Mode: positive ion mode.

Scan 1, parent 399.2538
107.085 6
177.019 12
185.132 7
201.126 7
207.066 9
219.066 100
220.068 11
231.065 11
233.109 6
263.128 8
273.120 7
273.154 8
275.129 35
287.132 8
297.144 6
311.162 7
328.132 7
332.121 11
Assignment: The ion is C25H35O4+. Estimated probability 0.98. It comes off at 7.2 min.
Possible structures (probability): 21% manoalide, CC(=CCCC1=CCC(C2=CC(=O)OC2O)OC1O)CCC1=C(C)CCCC1(C)C as [M+H-H2O]+; 4% COC1=C(C2CCCC2)Oc2c(CC=C(C)C)c(O)c(CC=C(C)C)c(O)c2C1 as [M+H]+; 75% not listed
Peaks: 107.085: C8H11+; 177.019: C9H5O4+; 207.066: C11H11O4+; 219.066: C12H11O4+; 231.065: C13H11O4+; 275.129: C16H19O4+

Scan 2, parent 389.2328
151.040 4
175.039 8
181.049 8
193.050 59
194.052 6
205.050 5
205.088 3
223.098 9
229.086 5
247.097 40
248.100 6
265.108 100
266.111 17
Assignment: Level 3: related to the [M+H]+ ion of a known compound, CCC(C)C(=O)C1C(=O)C(C)=C2OC(C(C)(O)CCC=C(C)C)CC2(CC=C(C)C)C1=O, with -C4H8 (-56.0626 Da). 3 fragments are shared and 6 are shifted. That gives C23H32O5 ([M+H]+). The formula is firmer than the structure. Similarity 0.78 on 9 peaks. It comes off at 6.9 min.
Peaks: 175.039: C10H7O3+; 193.050: C10H9O4+; 223.098: C12H15O4+; 247.097: C14H15O4+; 265.108: C14H17O5+

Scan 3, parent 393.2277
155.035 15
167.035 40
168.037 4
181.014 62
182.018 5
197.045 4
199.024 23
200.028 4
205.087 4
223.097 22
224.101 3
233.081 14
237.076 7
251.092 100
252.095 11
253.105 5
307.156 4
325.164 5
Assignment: C22H33O6+; most likely C22H32O6 as [M+H]+. No structure assigned. Estimated probability 0.99. It comes off at 6.9 min.
Peaks: 155.035: C7H7O4+; 167.035: C8H7O4+; 181.014: C8H5O5+; 197.045: C9H9O5+; 199.024: C8H7O6+; 223.097: C12H15O4+; 233.081: C13H13O4+; 237.076: C12H13O5+; 251.092: C13H15O5+; 307.156: C17H23O5+ (C5H10O lost)

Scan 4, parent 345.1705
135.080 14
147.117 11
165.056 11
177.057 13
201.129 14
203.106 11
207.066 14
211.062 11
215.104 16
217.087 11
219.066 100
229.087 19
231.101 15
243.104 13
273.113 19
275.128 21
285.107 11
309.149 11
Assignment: The ion is C20H25O5+. Estimated probability 0.99. It comes off at 7.2 min.
Peaks: 165.056: C9H9O3+; 201.129: C14H17O+; 207.066: C11H11O4+; 217.087: C13H13O3+; 219.066: C12H11O4+; 229.087: C14H13O3+; 243.104: C15H15O3+; 273.113: C16H17O4+ (C4H8O lost); 275.128: C16H19O4+ (C4H6O lost); 309.149: C20H21O3+ (2 H2O lost)

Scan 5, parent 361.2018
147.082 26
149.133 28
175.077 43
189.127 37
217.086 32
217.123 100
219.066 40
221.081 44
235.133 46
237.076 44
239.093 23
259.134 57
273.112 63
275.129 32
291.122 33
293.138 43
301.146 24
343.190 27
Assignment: The ion is C21H29O5+. Estimated probability 0.99. It comes off at 7.0 min.
Peaks: 147.082: C10H11O+; 149.133: C11H17+; 175.077: C11H11O2+; 217.086: C13H13O3+; 217.123: C14H17O2+; 219.066: C12H11O4+; 221.081: C12H13O4+; 235.133: C14H19O3+; 237.076: C12H13O5+; 239.093: C12H15O5+; 259.134: C16H19O3+; 273.112: C16H17O4+ (C5H12O lost); 275.129: C16H19O4+ (C5H10O lost); 301.146: C18H21O4+ (C3H8O lost); 343.190: C21H27O4+ (H2O lost)

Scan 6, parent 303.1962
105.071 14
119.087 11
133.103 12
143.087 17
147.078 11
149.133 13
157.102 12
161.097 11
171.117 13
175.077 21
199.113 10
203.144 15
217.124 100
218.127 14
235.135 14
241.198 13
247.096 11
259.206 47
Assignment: The ion is C19H27O3+. Estimated probability 1.00. It comes off at 6.9 min.
Possible structures for C19H26O3 [M+H]+ (probability): 32% 19-hydroxyandrost-4-ene-3,17-dione, CC12CCC3C(CCC4=CC(=O)CCC43CO)C1CCC2=O; 5% CC(C)c1cc(COC2CCCC2)cc2c1CC(=O)OC2C; 63% not listed
Peaks: 105.071: C8H9+; 133.103: C10H13+; 143.087: C11H11+; 149.133: C11H17+; 157.102: C12H13+; 161.097: C11H13O+; 171.117: C13H15+; 199.113: C14H15O+; 203.144: C14H19O+; 217.124: C14H17O2+ (C5H10O lost); 235.135: C14H19O3+ (C5H8 lost); 259.206: C18H27O+ (CO2 lost)

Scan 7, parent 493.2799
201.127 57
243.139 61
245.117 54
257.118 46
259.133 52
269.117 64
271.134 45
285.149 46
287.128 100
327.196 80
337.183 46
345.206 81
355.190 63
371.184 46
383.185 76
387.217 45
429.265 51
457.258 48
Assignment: C27H41O8+; most likely C27H40O8 as [M+H]+. No structure assigned. Estimated probability 0.91. It comes off at 7.2 min.
Peaks: 243.139: C16H19O2+; 245.117: C15H17O3+; 257.118: C16H17O3+; 259.133: C16H19O3+; 269.117: C17H17O3+; 271.134: C17H19O3+; 285.149: C18H21O3+; 287.128: C17H19O4+; 327.196: C21H27O3+; 345.206: C21H29O4+; 387.217: C23H31O5+; 429.265: C26H37O5+ (CH2O2 + H2O lost); 457.258: C27H37O6+ (2 H2O lost)

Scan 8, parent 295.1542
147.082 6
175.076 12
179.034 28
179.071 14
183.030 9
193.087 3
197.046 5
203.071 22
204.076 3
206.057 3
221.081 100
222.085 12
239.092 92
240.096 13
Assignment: C16H23O5+; most likely C16H22O5 as [M+H]+. No structure assigned. Estimated probability 0.99. It comes off at 7.1 min.
Peaks: 147.082: C10H11O+; 175.076: C11H11O2+; 179.034: C9H7O4+; 179.071: C10H11O3+; 183.030: C8H7O5+; 197.046: C9H9O5+ (C7H14 lost); 221.081: C12H13O4+ (C4H10O lost); 239.092: C12H15O5+ (C4H8 lost)

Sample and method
Source given for the study: food fermentation metagenome
Acquired on: maXis
Preparation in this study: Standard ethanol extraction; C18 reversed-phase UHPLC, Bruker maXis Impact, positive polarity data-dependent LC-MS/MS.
Sample: material: Grain_mixtures_zoo_foods_other_plant; method: maXis Impact, C18 RP-UHPLC, positive mode LC-MS/MS; dose: 10 uL injection; extract: ethanol; food description: Styrian Golding hops pellet
Project: GFOP - Food - Plate4 fermented
